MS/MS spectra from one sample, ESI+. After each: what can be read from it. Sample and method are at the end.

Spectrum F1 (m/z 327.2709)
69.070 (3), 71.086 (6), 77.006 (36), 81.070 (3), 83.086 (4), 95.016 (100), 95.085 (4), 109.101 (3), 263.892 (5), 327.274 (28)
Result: No confident match or formula. RT = 10.6 min

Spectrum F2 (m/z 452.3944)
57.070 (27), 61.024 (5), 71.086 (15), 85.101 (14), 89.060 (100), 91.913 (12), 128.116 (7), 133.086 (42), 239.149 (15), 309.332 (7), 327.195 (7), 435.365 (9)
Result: C24H54NO6+; most likely C24H50O6 as [M+NH4]+. No structure assigned. RT = 10.8 min.
Peak assignments: 57.070 C4H9+ | 71.086 C5H11+ | 85.101 C6H13+ | 239.149 C10H23O6+
Structure candidates for C24H50O6 [M+NH4]+, most likely first: CCCCCCCCCCCCCCOCCOCCOCCOCCOCCO, p=54% | none of these, p=46%

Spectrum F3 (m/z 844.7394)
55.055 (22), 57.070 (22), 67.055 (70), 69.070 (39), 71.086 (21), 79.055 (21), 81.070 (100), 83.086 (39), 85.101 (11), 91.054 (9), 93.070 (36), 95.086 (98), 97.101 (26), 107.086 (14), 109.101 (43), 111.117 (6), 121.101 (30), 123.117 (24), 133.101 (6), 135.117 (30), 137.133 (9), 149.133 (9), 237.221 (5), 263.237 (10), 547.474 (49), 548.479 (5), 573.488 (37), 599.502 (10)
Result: Lipid: TG 50:4 (C53H94O6, [M+NH4]+). Sum composition; the individual chains are not resolved. RT = 11.2 min.
Peak assignments: 55.055 C4H7+ | 57.070 C4H9+ | 67.055 C5H7+ | 69.070 C5H9+ | 71.086 C5H11+ | 79.055 C6H7+ | 81.070 C6H9+ | 83.086 C6H11+ | 85.101 C6H13+ | 91.054 C7H7+ | 93.070 C7H9+ | 95.086 C7H11+ | 97.101 C7H13+ | 107.086 C8H11+ | 109.101 C8H13+ | 111.117 C8H15+ | 121.101 C9H13+ | 123.117 C9H15+ | 133.101 C10H13+ | 135.117 C10H15+ | 137.133 C10H17+ | 149.133 C11H17+ | 237.221 C16H29O+ | 263.237 C18H31O+ | 547.474 C35H63O4+ | 573.488 C37H65O4+ | 599.502 C39H67O4+

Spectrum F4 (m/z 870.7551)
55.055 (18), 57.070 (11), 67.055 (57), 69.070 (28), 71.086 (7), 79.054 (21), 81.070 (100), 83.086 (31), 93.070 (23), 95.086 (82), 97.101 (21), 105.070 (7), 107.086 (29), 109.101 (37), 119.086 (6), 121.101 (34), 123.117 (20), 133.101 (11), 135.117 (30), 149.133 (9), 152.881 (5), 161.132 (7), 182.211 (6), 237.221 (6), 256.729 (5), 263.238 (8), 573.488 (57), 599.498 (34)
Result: C55H100NO6+; most likely C55H96O6 as [M+NH4]+. No structure assigned. Class: Glycerolipids. RT = 11.3 min.
Peak assignments: 55.055 C4H7+ | 57.070 C4H9+ | 67.055 C5H7+ | 69.070 C5H9+ | 71.086 C5H11+ | 79.054 C6H7+ | 81.070 C6H9+ | 83.086 C6H11+ | 93.070 C7H9+ | 95.086 C7H11+ | 97.101 C7H13+ | 105.070 C8H9+ | 107.086 C8H11+ | 109.101 C8H13+ | 119.086 C9H11+ | 121.101 C9H13+ | 123.117 C9H15+ | 133.101 C10H13+ | 135.117 C10H15+ | 149.133 C11H17+ | 161.132 C12H17+ | 237.221 C16H29O+ | 263.238 C18H31O+ | 573.488 C37H65O4+

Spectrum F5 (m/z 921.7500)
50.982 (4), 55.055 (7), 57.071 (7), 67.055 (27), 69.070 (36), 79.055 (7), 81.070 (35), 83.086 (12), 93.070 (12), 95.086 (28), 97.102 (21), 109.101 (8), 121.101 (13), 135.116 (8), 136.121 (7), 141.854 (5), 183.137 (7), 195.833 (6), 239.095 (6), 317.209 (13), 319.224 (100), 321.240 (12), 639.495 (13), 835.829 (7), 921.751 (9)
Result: Ion formula probably C57H102NaO7+. RT = 12.2 min.
Peak assignments: 55.055 C4H7+ | 57.071 C4H9+ | 67.055 C5H7+ | 69.070 C5H9+ | 79.055 C6H7+ | 81.070 C6H9+ | 83.086 C6H11+ | 93.070 C7H9+ | 95.086 C7H11+ | 97.102 C7H13+ | 109.101 C8H13+ | 121.101 C9H13+ | 135.116 C10H15+ | 317.209 C18H30NaO3+ | 319.224 C18H32NaO3+ | 321.240 C18H34NaO3+ | 921.751 C57H102NaO7+ precursor

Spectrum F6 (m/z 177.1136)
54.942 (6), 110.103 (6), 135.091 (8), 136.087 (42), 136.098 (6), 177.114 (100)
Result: The ion is C9H13N4+. RT = 12.9 min.
Peak assignments: 135.091 C8H11N2+ loss of CH2N2 | 136.087 C7H10N3+ loss of C2H3N | 177.114 C9H13N4+ precursor

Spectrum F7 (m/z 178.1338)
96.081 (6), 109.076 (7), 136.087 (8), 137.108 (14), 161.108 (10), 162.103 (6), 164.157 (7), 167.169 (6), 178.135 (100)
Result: The ion is C10H16N3+. RT = 13.5 min.
Peak assignments: 96.081 C6H10N+ loss of C4H6N2 | 109.076 C6H9N2+ loss of C4H7N | 136.087 C7H10N3+ loss of C3H6 | 137.108 C8H13N2+ loss of C2H3N | 161.108 C10H13N2+ loss of NH3 | 162.103 C9H12N3+ loss of CH4 | 178.135 C10H16N3+ precursor

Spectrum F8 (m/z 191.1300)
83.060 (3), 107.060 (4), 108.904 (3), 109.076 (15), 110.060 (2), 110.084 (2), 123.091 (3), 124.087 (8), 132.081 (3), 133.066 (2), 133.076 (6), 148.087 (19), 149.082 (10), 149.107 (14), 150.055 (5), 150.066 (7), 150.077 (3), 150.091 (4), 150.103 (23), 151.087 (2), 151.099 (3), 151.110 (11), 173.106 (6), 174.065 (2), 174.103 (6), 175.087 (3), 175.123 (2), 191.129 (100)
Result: The ion is C10H15N4+. RT = 13.8 min.
Peak assignments: 83.060 C4H7N2+ | 107.060 C6H7N2+ loss of C4H8N2 | 109.076 C6H9N2+ loss of C4H6N2 | 123.091 C7H11N2+ loss of C3H4N2 | 124.087 C6H10N3+ loss of C4H5N | 132.081 C9H10N+ loss of CH5N3 | 133.076 C8H9N2+ loss of C2H6N2 | 148.087 C8H10N3+ loss of C2H5N | 149.082 C7H9N4+ loss of C3H6 | 149.107 C9H13N2+ loss of CH2N2 | 150.103 C8H12N3+ loss of C2H3N | 151.099 C7H11N4+ loss of C3H4 | 151.110 C8H13N3+• | 174.103 C10H12N3+ loss of NH3 | 191.129 C10H15N4+ precursor

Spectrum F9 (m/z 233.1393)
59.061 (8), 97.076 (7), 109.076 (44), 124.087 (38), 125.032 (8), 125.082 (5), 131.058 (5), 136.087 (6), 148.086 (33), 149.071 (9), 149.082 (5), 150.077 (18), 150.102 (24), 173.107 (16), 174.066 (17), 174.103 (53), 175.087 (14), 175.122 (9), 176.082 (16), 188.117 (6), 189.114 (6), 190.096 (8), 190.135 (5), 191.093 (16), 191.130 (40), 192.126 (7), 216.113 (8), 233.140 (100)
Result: Ion formula probably C12H17N4O+. RT = 13.8 min.
Peak assignments: 59.061 C2H7N2+ | 97.076 C5H9N2+ | 109.076 C6H9N2+ | 124.087 C6H10N3+ | 125.082 C5H9N4+ | 136.087 C7H10N3+ loss of C5H7NO | 148.086 C8H10N3+ loss of C4H7NO | 149.071 C8H9N2O+ loss of C4H8N2 | 149.082 C7H9N4+ loss of C5H8O | 150.102 C8H12N3+ loss of C4H5NO | 173.107 C11H13N2+ loss of CH4N2O | 174.066 C9H8N3O+ loss of C3H9N | 174.103 C10H12N3+ loss of C2H5NO | 175.087 C10H11N2O+ loss of C2H6N2 | 175.122 C11H15N2+ loss of CH2N2O | 176.082 C9H10N3O+ loss of C3H7N | 188.117 C11H14N3+ loss of CH3NO | 189.114 C10H13N4+ loss of C2H4O | 190.096 C10H12N3O+ loss of C2H5N | 190.135 C11H16N3+ loss of HNCO | 191.093 C9H11N4O+ loss of C3H6 | 192.126 C11H16N2O+• | 216.113 C12H14N3O+ loss of NH3 | 233.140 C12H17N4O+ precursor

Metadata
Mass spectrometer: Q Exactive
Run type: blank
Dataset: ABX 3D Mouse Plates 22-28
Accession: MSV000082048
